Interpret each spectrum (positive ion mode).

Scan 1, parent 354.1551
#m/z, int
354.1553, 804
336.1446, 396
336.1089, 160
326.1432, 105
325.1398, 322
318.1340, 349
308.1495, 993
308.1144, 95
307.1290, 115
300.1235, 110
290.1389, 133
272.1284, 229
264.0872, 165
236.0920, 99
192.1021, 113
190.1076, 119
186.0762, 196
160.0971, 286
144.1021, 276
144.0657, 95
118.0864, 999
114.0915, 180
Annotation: C17H24NO7+; most likely C17H23NO7 as [M+H]+. No structure assigned. Likely class: Carboxylic acids and derivatives. It comes off at 2.4 min.
Fragment ions: 354.1553: C17H24NO7+ (precursor); 336.1446: C17H22NO6+ (H2O lost); 318.1340: C17H20NO5+ (2 H2O lost); 308.1495: C16H22NO5+ (CH2O2 lost); 308.1144: C15H18NO6+ (C2H6O lost); 300.1235: C17H18NO4+ (3 H2O lost); 290.1389: C16H20NO4+ (CH2O2 + H2O lost); 272.1284: C16H18NO3+ (CH6O4 lost); 264.0872: C13H14NO5+ (C4H10O2 lost); 236.0920: C12H14NO4+; 192.1021: C11H14NO2+; 190.1076: C8H16NO4+; 186.0762: C8H12NO4+; 160.0971: C7H14NO3+; 144.1021: C7H14NO2+; 144.0657: C6H10NO3+; 118.0864: C5H12NO2+; 114.0915: C6H12NO+

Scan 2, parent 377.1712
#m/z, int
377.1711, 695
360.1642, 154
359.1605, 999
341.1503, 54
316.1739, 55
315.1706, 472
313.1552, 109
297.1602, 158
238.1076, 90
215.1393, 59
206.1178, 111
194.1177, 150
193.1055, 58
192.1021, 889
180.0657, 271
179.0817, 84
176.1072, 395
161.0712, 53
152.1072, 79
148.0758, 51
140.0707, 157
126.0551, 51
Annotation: C19H25N2O6+; most likely C19H24N2O6 as [M+H]+. No structure assigned. It comes off at 2.2 min.
Possible structures for C19H24N2O6 [M+H]+ (probability): COc1cc2c(cc1OC)CN1C(=O)N(CCCCCC(=O)O)C(=O)C1C2 (0.21); none of these (0.79)
Fragment ions: 377.1711: C19H25N2O6+ (precursor); 359.1605: C19H23N2O5+ (H2O lost); 341.1503: C19H21N2O4+ (2 H2O lost); 315.1706: C18H23N2O3+ (CH2O3 lost); 313.1552: C18H21N2O3+ (CH2O2 + H2O lost); 297.1602: C18H21N2O2+ (CH4O4 lost); 238.1076: C12H16NO4+; 215.1393: C10H19N2O3+; 206.1178: C12H16NO2+; 194.1177: C11H16NO2+; 192.1021: C11H14NO2+; 180.0657: C9H10NO3+; 179.0817: C9H11N2O2+; 176.1072: C11H14NO+; 161.0712: C9H9N2O+; 152.1072: C9H14NO+; 148.0758: C9H10NO+; 140.0707: C7H10NO2+

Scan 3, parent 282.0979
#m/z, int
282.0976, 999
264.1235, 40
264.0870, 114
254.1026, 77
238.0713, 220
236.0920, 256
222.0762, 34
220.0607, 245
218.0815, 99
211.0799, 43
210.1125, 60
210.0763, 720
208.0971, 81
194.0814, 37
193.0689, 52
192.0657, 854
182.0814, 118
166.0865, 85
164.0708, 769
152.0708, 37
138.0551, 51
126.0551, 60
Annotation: Composition C13H16NO6+; not identified further. It comes off at 2.5 min.
Fragment ions: 282.0976: C13H16NO6+ (precursor); 264.0870: C13H14NO5+ (H2O lost); 254.1026: C12H16NO5+ (CO lost); 238.0713: C11H12NO5+ (C2H4O lost); 236.0920: C12H14NO4+ (CH2O2 lost); 222.0762: C11H12NO4+ (C2H4O2 lost); 220.0607: C11H10NO4+ (C2H6O2 lost); 218.0815: C12H12NO3+ (CH2O2 + H2O lost); 210.1125: C11H16NO3+ (C2O3 lost); 210.0763: C10H12NO4+ (C3H4O2 lost); 208.0971: C11H14NO3+ (C2H2O3 lost); 194.0814: C10H12NO3+ (C3H4O3 lost); 192.0657: C10H10NO3+ (C3H6O3 lost); 182.0814: C9H12NO3+; 166.0865: C9H12NO2+; 164.0708: C9H10NO2+; 152.0708: C8H10NO2+; 138.0551: C7H8NO2+

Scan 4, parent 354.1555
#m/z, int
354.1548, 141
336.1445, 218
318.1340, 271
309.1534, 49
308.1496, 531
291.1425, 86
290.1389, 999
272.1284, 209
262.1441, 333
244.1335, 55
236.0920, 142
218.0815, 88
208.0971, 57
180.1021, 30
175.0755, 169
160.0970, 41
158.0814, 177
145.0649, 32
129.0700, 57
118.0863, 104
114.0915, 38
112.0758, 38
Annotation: C17H24NO7+; most likely C17H23NO7 as [M+H]+. No structure assigned. It comes off at 2.1 min.
Fragment ions: 354.1548: C17H24NO7+ (precursor); 336.1445: C17H22NO6+ (H2O lost); 318.1340: C17H20NO5+ (2 H2O lost); 308.1496: C16H22NO5+ (CH2O2 lost); 290.1389: C16H20NO4+ (CH2O2 + H2O lost); 272.1284: C16H18NO3+ (CH6O4 lost); 262.1441: C15H20NO3+ (C2H4O4 lost); 244.1335: C15H18NO2+; 236.0920: C12H14NO4+; 218.0815: C12H12NO3+; 208.0971: C11H14NO3+; 175.0755: C11H11O2+; 160.0970: C7H14NO3+; 158.0814: C7H12NO3+; 129.0700: C10H9+; 118.0863: C5H12NO2+

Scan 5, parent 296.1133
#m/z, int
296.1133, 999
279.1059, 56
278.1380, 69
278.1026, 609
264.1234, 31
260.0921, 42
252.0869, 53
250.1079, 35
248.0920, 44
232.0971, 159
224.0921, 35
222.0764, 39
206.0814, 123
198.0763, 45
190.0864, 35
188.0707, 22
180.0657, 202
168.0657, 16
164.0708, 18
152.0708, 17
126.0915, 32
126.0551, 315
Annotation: C14H18NO6+; most likely C14H17NO6 as [M+H]+. No structure assigned. It comes off at 2.6 min.
Fragment ions: 296.1133: C14H18NO6+ (precursor); 278.1026: C14H16NO5+ (H2O lost); 260.0921: C14H14NO4+ (2 H2O lost); 252.0869: C12H14NO5+ (C2H4O lost); 250.1079: C13H16NO4+ (CH2O2 lost); 248.0920: C13H14NO4+ (CH4O2 lost); 232.0971: C13H14NO3+ (CH2O2 + H2O lost); 224.0921: C11H14NO4+ (C3H4O2 lost); 222.0764: C11H12NO4+ (C3H6O2 lost); 206.0814: C11H12NO3+ (C3H6O3 lost); 198.0763: C9H12NO4+ (C5H6O2 lost); 190.0864: C11H12NO2+; 180.0657: C9H10NO3+; 126.0915: C7H12NO+

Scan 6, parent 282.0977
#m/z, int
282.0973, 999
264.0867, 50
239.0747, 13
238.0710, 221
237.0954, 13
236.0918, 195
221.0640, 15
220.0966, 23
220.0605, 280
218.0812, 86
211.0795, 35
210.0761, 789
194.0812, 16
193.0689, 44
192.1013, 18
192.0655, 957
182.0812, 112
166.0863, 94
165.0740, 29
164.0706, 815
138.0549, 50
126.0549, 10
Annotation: C13H16NO6+; most likely C13H15NO6 as [M+H]+. No structure assigned. It comes off at 2.6 min.
Fragment ions: 282.0973: C13H16NO6+ (precursor); 264.0867: C13H14NO5+ (H2O lost); 238.0710: C11H12NO5+ (C2H4O lost); 236.0918: C12H14NO4+ (CH2O2 lost); 220.0605: C11H10NO4+ (C2H6O2 lost); 218.0812: C12H12NO3+ (CH2O2 + H2O lost); 210.0761: C10H12NO4+ (C3H4O2 lost); 192.0655: C10H10NO3+ (C3H6O3 lost); 182.0812: C9H12NO3+; 166.0863: C9H12NO2+; 164.0706: C9H10NO2+; 138.0549: C7H8NO2+

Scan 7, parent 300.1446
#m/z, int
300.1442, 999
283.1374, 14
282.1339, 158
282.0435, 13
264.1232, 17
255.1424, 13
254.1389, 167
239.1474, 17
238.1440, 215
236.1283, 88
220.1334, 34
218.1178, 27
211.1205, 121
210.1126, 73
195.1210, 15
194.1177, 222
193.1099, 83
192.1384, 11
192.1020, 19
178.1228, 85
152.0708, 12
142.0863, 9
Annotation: Tentative composition C14H22NO6+. It comes off at 2.2 min.
Fragment ions: 300.1442: C14H22NO6+ (precursor); 282.1339: C14H20NO5+ (H2O lost); 264.1232: C14H18NO4+ (2 H2O lost); 254.1389: C13H20NO4+ (CH2O2 lost); 238.1440: C13H20NO3+ (CH2O3 lost); 236.1283: C13H18NO3+ (CH2O2 + H2O lost); 220.1334: C13H18NO2+ (CH4O4 lost); 218.1178: C13H16NO2+ (CH6O4 lost); 211.1205: C11H17NO3+•; 210.1126: C11H16NO3+ (C3H6O3 lost); 194.1177: C11H16NO2+; 193.1099: C11H15NO2+•; 192.1384: C12H18NO+; 192.1020: C11H14NO2+; 178.1228: C11H16NO+; 152.0708: C8H10NO2+; 142.0863: C7H12NO2+

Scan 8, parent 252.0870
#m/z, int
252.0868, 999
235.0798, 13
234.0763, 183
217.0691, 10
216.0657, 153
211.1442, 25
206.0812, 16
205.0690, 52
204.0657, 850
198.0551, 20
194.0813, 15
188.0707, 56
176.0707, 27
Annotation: Composition C12H14NO5+; not identified further. It comes off at 2.7 min.
Fragment ions: 252.0868: C12H14NO5+ (precursor); 234.0763: C12H12NO4+ (H2O lost); 216.0657: C12H10NO3+ (2 H2O lost); 204.0657: C11H10NO3+ (CH4O2 lost); 188.0707: C11H10NO2+ (CH2O2 + H2O lost)

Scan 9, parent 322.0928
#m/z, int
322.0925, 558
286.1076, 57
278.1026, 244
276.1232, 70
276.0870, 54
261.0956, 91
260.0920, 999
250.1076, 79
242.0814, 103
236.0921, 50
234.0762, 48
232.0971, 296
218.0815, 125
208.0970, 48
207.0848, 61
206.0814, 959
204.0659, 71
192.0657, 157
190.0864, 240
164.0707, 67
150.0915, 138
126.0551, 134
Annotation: Composition C15H16NO7+; not identified further. It comes off at 2.5 min.
Fragment ions: 322.0925: C15H16NO7+ (precursor); 278.1026: C14H16NO5+ (CO2 lost); 276.0870: C14H14NO5+ (CH2O2 lost); 260.0920: C14H14NO4+ (CH2O3 lost); 250.1076: C13H16NO4+ (C2O3 lost); 242.0814: C14H12NO3+ (CH4O4 lost); 236.0921: C12H14NO4+ (C3H2O3 lost); 234.0762: C12H12NO4+ (C3H4O3 lost); 232.0971: C13H14NO3+ (C2H2O4 lost); 218.0815: C12H12NO3+; 208.0970: C11H14NO3+; 206.0814: C11H12NO3+; 204.0659: C11H10NO3+; 192.0657: C10H10NO3+; 190.0864: C11H12NO2+; 164.0707: C9H10NO2+; 150.0915: C9H12NO+

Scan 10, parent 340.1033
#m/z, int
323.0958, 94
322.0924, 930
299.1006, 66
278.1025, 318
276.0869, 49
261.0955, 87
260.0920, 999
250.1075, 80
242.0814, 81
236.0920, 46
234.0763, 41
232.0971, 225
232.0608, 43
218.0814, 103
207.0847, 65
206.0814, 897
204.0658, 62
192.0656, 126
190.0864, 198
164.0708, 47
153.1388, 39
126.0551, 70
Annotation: C15H18NO8+; most likely C15H17NO8 as [M+H]+. No structure assigned. It comes off at 2.5 min.
Fragment ions: 322.0924: C15H16NO7+ (H2O lost); 278.1025: C14H16NO5+ (CH2O3 lost); 276.0869: C14H14NO5+ (CH2O2 + H2O lost); 260.0920: C14H14NO4+ (CH4O4 lost); 250.1075: C13H16NO4+ (C2H2O4 lost); 242.0814: C14H12NO3+ (CH6O5 lost); 236.0920: C12H14NO4+; 234.0763: C12H12NO4+; 232.0971: C13H14NO3+; 232.0608: C12H10NO4+; 218.0814: C12H12NO3+; 206.0814: C11H12NO3+; 204.0658: C11H10NO3+; 192.0656: C10H10NO3+; 190.0864: C11H12NO2+; 164.0708: C9H10NO2+

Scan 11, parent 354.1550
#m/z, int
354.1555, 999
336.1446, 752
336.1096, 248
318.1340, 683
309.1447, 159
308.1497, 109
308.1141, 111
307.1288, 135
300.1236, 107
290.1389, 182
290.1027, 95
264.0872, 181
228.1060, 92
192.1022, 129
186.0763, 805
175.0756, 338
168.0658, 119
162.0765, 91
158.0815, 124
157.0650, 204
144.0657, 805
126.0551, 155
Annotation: C17H24NO7+; most likely C17H23NO7 as [M+H]+. No structure assigned. It comes off at 2.3 min.
Fragment ions: 354.1555: C17H24NO7+ (precursor); 336.1446: C17H22NO6+ (H2O lost); 318.1340: C17H20NO5+ (2 H2O lost); 308.1497: C16H22NO5+ (CH2O2 lost); 308.1141: C15H18NO6+ (C2H6O lost); 300.1236: C17H18NO4+ (3 H2O lost); 290.1389: C16H20NO4+ (CH2O2 + H2O lost); 290.1027: C15H16NO5+ (C2H8O2 lost); 264.0872: C13H14NO5+ (C4H10O2 lost); 192.1022: C11H14NO2+; 186.0763: C8H12NO4+; 175.0756: C11H11O2+; 168.0658: C8H10NO3+; 162.0765: C6H12NO4+; 158.0815: C7H12NO3+; 157.0650: C11H9O+; 144.0657: C6H10NO3+

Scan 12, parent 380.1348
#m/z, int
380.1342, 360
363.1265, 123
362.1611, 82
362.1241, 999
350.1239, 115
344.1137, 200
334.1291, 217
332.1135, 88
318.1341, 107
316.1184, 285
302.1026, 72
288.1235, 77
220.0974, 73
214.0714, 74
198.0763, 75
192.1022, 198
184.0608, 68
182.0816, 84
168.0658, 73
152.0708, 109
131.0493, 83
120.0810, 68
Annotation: Composition C18H22NO8+; not identified further. It comes off at 2.3 min.
Fragment ions: 380.1342: C18H22NO8+ (precursor); 362.1241: C18H20NO7+ (H2O lost); 350.1239: C17H20NO7+ (CH2O lost); 344.1137: C18H18NO6+ (2 H2O lost); 334.1291: C17H20NO6+ (CH2O2 lost); 332.1135: C17H18NO6+ (CH4O2 lost); 318.1341: C17H20NO5+ (CH2O3 lost); 316.1184: C17H18NO5+ (CH2O2 + H2O lost); 302.1026: C16H16NO5+ (C2H6O3 lost); 288.1235: C16H18NO4+ (C2H4O4 lost); 220.0974: C12H14NO3+; 214.0714: C9H12NO5+; 198.0763: C9H12NO4+; 192.1022: C11H14NO2+; 184.0608: C8H10NO4+; 182.0816: C9H12NO3+; 168.0658: C8H10NO3+; 152.0708: C8H10NO2+; 131.0493: C9H7O+; 120.0810: C8H10N+

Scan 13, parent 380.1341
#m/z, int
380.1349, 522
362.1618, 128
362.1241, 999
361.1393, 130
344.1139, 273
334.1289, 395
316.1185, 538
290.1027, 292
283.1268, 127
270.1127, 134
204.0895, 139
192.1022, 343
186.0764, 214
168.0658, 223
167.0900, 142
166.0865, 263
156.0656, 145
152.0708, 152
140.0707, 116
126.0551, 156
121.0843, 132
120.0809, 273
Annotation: C18H22NO8+; most likely C18H21NO8 as [M+H]+. No structure assigned. It comes off at 2.5 min.
Fragment ions: 380.1349: C18H22NO8+ (precursor); 362.1241: C18H20NO7+ (H2O lost); 344.1139: C18H18NO6+ (2 H2O lost); 334.1289: C17H20NO6+ (CH2O2 lost); 316.1185: C17H18NO5+ (CH2O2 + H2O lost); 290.1027: C15H16NO5+ (C3H6O3 lost); 270.1127: C16H16NO3+; 192.1022: C11H14NO2+; 186.0764: C8H12NO4+; 168.0658: C8H10NO3+; 166.0865: C9H12NO2+; 156.0656: C7H10NO3+; 152.0708: C8H10NO2+; 140.0707: C7H10NO2+; 120.0809: C8H10N+

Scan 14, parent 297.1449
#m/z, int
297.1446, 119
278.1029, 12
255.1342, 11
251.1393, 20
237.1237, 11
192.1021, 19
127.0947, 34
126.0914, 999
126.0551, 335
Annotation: Tentative composition C14H21N2O5+. It comes off at 2.5 min.
Fragment ions: 297.1446: C14H21N2O5+ (precursor); 126.0914: C7H12NO+

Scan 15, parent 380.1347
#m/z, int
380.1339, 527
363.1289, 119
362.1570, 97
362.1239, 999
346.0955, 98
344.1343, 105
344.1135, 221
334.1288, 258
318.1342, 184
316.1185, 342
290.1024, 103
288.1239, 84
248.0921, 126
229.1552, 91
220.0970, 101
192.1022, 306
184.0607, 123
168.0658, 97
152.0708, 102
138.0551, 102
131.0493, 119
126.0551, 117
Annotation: Composition C18H22NO8+; not identified further. It comes off at 2.7 min.
Fragment ions: 380.1339: C18H22NO8+ (precursor); 362.1239: C18H20NO7+ (H2O lost); 344.1135: C18H18NO6+ (2 H2O lost); 334.1288: C17H20NO6+ (CH2O2 lost); 318.1342: C17H20NO5+ (CH2O3 lost); 316.1185: C17H18NO5+ (CH2O2 + H2O lost); 290.1024: C15H16NO5+ (C3H6O3 lost); 288.1239: C16H18NO4+ (C2H4O4 lost); 248.0921: C13H14NO4+; 220.0970: C12H14NO3+; 192.1022: C11H14NO2+; 184.0607: C8H10NO4+; 168.0658: C8H10NO3+; 152.0708: C8H10NO2+; 138.0551: C7H8NO2+; 131.0493: C9H7O+

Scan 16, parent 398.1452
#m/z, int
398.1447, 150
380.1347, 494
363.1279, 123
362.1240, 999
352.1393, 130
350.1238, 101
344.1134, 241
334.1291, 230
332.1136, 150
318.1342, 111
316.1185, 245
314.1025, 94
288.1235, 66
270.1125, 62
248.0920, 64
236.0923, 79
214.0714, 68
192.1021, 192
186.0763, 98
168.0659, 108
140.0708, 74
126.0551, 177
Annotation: C18H24NO9+; most likely C18H23NO9 as [M+H]+. No structure assigned. It comes off at 2.4 min.
Fragment ions: 398.1447: C18H24NO9+ (precursor); 380.1347: C18H22NO8+ (H2O lost); 362.1240: C18H20NO7+ (2 H2O lost); 352.1393: C17H22NO7+ (CH2O2 lost); 350.1238: C17H20NO7+ (CH4O2 lost); 344.1134: C18H18NO6+ (3 H2O lost); 334.1291: C17H20NO6+ (CH2O2 + H2O lost); 332.1136: C17H18NO6+ (CH6O3 lost); 318.1342: C17H20NO5+ (CH4O4 lost); 316.1185: C17H18NO5+ (CH6O4 lost); 314.1025: C17H16NO5+ (CH8O4 lost); 288.1235: C16H18NO4+; 270.1125: C16H16NO3+; 248.0920: C13H14NO4+; 236.0923: C12H14NO4+; 214.0714: C9H12NO5+; 192.1021: C11H14NO2+; 186.0763: C8H12NO4+; 168.0659: C8H10NO3+; 140.0708: C7H10NO2+

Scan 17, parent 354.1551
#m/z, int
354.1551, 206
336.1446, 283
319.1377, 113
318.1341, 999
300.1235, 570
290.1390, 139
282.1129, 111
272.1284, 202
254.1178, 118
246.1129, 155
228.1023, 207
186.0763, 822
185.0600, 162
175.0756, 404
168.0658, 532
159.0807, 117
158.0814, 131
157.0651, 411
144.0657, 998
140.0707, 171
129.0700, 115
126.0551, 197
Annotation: C17H24NO7+; most likely C17H23NO7 as [M+H]+. No structure assigned. It comes off at 2.2 min.
Fragment ions: 354.1551: C17H24NO7+ (precursor); 336.1446: C17H22NO6+ (H2O lost); 318.1341: C17H20NO5+ (2 H2O lost); 300.1235: C17H18NO4+ (3 H2O lost); 290.1390: C16H20NO4+ (CH2O2 + H2O lost); 282.1129: C17H16NO3+ (H8O4 lost); 272.1284: C16H18NO3+ (CH6O4 lost); 254.1178: C16H16NO2+; 246.1129: C14H16NO3+; 228.1023: C14H14NO2+; 186.0763: C8H12NO4+; 185.0600: C12H9O2+; 175.0756: C11H11O2+; 168.0658: C8H10NO3+; 159.0807: C11H11O+; 158.0814: C7H12NO3+; 157.0651: C11H9O+; 144.0657: C6H10NO3+; 140.0707: C7H10NO2+; 129.0700: C10H9+

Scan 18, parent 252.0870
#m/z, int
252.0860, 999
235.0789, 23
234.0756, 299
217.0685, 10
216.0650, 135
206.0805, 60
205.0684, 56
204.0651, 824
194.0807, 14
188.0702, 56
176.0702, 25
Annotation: C12H14NO5+; most likely C12H13NO5 as [M+H]+. No structure assigned. It comes off at 2.6 min.
Fragment ions: 252.0860: C12H14NO5+ (precursor); 234.0756: C12H12NO4+ (H2O lost); 216.0650: C12H10NO3+ (2 H2O lost); 206.0805: C11H12NO3+ (CH2O2 lost); 204.0651: C11H10NO3+ (CH4O2 lost); 188.0702: C11H10NO2+ (CH2O2 + H2O lost)

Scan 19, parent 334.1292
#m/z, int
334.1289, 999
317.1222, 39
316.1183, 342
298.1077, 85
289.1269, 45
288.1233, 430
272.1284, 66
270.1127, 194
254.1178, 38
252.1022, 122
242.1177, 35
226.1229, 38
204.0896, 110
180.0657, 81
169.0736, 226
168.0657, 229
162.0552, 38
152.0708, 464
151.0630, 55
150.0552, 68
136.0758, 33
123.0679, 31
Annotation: Composition C17H20NO6+; not identified further. It comes off at 2.5 min.
Fragment ions: 334.1289: C17H20NO6+ (precursor); 316.1183: C17H18NO5+ (H2O lost); 298.1077: C17H16NO4+ (2 H2O lost); 288.1233: C16H18NO4+ (CH2O2 lost); 272.1284: C16H18NO3+ (CH2O3 lost); 270.1127: C16H16NO3+ (CH2O2 + H2O lost); 254.1178: C16H16NO2+ (CH4O4 lost); 252.1022: C16H14NO2+ (CH6O4 lost); 242.1177: C15H16NO2+ (C2H4O4 lost); 226.1229: C15H16NO+; 180.0657: C9H10NO3+; 169.0736: C8H11NO3+•; 168.0657: C8H10NO3+; 162.0552: C9H8NO2+; 152.0708: C8H10NO2+; 151.0630: C8H9NO2+•; 150.0552: C8H8NO2+; 136.0758: C8H10NO+

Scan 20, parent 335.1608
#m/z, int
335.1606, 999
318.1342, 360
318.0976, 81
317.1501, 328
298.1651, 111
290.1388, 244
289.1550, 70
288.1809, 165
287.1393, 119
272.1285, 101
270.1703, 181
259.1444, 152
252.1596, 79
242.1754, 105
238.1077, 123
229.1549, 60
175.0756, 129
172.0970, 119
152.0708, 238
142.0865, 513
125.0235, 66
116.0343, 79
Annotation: Tentative composition C17H23N2O5+. It comes off at 2.2 min.
Fragment ions: 335.1606: C17H23N2O5+ (precursor); 318.1342: C17H20NO5+ (NH3 lost); 317.1501: C17H21N2O4+ (H2O lost); 290.1388: C16H20NO4+ (CH3NO lost); 289.1550: C16H21N2O3+ (CH2O2 lost); 287.1393: C16H19N2O3+ (CH4O2 lost); 272.1285: C16H18NO3+ (CH5NO2 lost); 259.1444: C15H19N2O2+ (C2H4O3 lost); 252.1596: C14H22NO3+ (C3HNO2 lost); 238.1077: C12H16NO4+ (C5H7NO lost); 175.0756: C11H11O2+; 172.0970: C8H14NO3+; 152.0708: C8H10NO2+; 142.0865: C7H12NO2+; 125.0235: C6H5O3+; 116.0343: C4H6NO3+

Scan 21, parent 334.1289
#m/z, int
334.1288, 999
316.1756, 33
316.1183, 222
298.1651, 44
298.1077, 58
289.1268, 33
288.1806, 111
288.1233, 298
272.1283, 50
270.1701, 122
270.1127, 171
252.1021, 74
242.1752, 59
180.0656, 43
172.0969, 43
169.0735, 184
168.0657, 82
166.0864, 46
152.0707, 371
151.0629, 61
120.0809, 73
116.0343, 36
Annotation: Composition C17H20NO6+; not identified further. It comes off at 2.4 min.
Fragment ions: 334.1288: C17H20NO6+ (precursor); 316.1183: C17H18NO5+ (H2O lost); 298.1077: C17H16NO4+ (2 H2O lost); 288.1233: C16H18NO4+ (CH2O2 lost); 272.1283: C16H18NO3+ (CH2O3 lost); 270.1127: C16H16NO3+ (CH2O2 + H2O lost); 252.1021: C16H14NO2+ (CH6O4 lost); 180.0656: C9H10NO3+; 172.0969: C8H14NO3+; 169.0735: C8H11NO3+•; 168.0657: C8H10NO3+; 166.0864: C9H12NO2+; 152.0707: C8H10NO2+; 151.0629: C8H9NO2+•; 120.0809: C8H10N+; 116.0343: C4H6NO3+

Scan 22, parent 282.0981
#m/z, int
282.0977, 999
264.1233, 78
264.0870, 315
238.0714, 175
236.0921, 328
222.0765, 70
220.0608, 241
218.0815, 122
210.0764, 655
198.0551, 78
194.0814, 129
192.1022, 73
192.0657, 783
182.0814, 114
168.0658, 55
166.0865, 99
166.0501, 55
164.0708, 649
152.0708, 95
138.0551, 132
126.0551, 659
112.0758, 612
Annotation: Composition C13H16NO6+; not identified further. It comes off at 2.4 min.
Fragment ions: 282.0977: C13H16NO6+ (precursor); 264.0870: C13H14NO5+ (H2O lost); 238.0714: C11H12NO5+ (C2H4O lost); 236.0921: C12H14NO4+ (CH2O2 lost); 222.0765: C11H12NO4+ (C2H4O2 lost); 220.0608: C11H10NO4+ (C2H6O2 lost); 218.0815: C12H12NO3+ (CH2O2 + H2O lost); 210.0764: C10H12NO4+ (C3H4O2 lost); 198.0551: C12H8NO2+ (CH8O4 lost); 194.0814: C10H12NO3+ (C3H4O3 lost); 192.1022: C11H14NO2+ (C2H2O4 lost); 192.0657: C10H10NO3+ (C3H6O3 lost); 182.0814: C9H12NO3+; 168.0658: C8H10NO3+; 166.0865: C9H12NO2+; 166.0501: C8H8NO3+; 164.0708: C9H10NO2+; 152.0708: C8H10NO2+; 138.0551: C7H8NO2+; 112.0758: C6H10NO+

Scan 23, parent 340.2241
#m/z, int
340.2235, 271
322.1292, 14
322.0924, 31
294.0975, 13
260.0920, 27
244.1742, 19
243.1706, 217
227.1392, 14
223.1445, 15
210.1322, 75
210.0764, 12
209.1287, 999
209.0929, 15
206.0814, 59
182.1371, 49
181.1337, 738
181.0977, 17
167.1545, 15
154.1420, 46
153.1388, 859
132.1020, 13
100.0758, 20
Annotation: C17H30N3O4+; most likely C17H29N3O4 as [M+H]+. No structure assigned. It comes off at 2.4 min.
Fragment ions: 340.2235: C17H30N3O4+ (precursor); 243.1706: C12H23N2O3+ (C5H7NO lost); 209.1287: C11H17N2O2+; 181.1337: C10H17N2O+; 153.1388: C9H17N2+

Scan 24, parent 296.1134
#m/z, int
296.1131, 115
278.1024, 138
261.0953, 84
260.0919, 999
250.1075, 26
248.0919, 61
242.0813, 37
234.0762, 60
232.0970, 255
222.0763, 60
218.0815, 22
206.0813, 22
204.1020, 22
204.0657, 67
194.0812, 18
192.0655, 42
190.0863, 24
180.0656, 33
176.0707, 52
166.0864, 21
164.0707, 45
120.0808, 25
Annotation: C14H18NO6+; most likely C14H17NO6 as [M+H]+. No structure assigned. It comes off at 2.3 min.
Fragment ions: 296.1131: C14H18NO6+ (precursor); 278.1024: C14H16NO5+ (H2O lost); 260.0919: C14H14NO4+ (2 H2O lost); 248.0919: C13H14NO4+ (CH4O2 lost); 234.0762: C12H12NO4+ (C2H6O2 lost); 232.0970: C13H14NO3+ (CH2O2 + H2O lost); 222.0763: C11H12NO4+ (C3H6O2 lost); 204.0657: C11H10NO3+ (C3H8O3 lost); 192.0655: C10H10NO3+; 176.0707: C10H10NO2+; 164.0707: C9H10NO2+

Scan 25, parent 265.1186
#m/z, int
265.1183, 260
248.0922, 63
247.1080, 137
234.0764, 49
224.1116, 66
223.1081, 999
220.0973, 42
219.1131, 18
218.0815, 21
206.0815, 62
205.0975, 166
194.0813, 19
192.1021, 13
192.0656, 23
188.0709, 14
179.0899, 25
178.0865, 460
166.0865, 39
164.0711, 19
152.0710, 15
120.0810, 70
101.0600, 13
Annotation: Tentative composition C13H17N2O4+. Another ion of the same compound would help confirm this. It comes off at 2.3 min.
Fragment ions: 265.1183: C13H17N2O4+ (precursor); 248.0922: C13H14NO4+ (NH3 lost); 247.1080: C13H15N2O3+ (H2O lost); 234.0764: C12H12NO4+ (CH5N lost); 223.1081: C11H15N2O3+ (C2H2O lost); 220.0973: C12H14NO3+ (CH3NO lost); 206.0815: C11H12NO3+ (C2H5NO lost); 205.0975: C11H13N2O2+ (C2H4O2 lost); 178.0865: C10H12NO2+ (C3H5NO2 lost); 120.0810: C8H10N+

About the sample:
Organism: Herbiconiux sp. YR403
Acquired on: Q Exactive
Study design: Bacterial isolates from Populus trees were each grown in R2A medium, and their culture supernatants were profiled by LC-MS/MS. The study surveys the metabolite output of 153 isolates, with culture medium blanks as controls.
Sample metadata: extract: methanol-water (1:1); strain: Herbiconiux sp. YR403; material: culture supernatant; method: C18 reverse phase, positive mode, Q Exactive; medium: R2A
Study: Populus trees 153 microbial isolates
Keywords: Populus tree, Plant-microbiome
MassIVE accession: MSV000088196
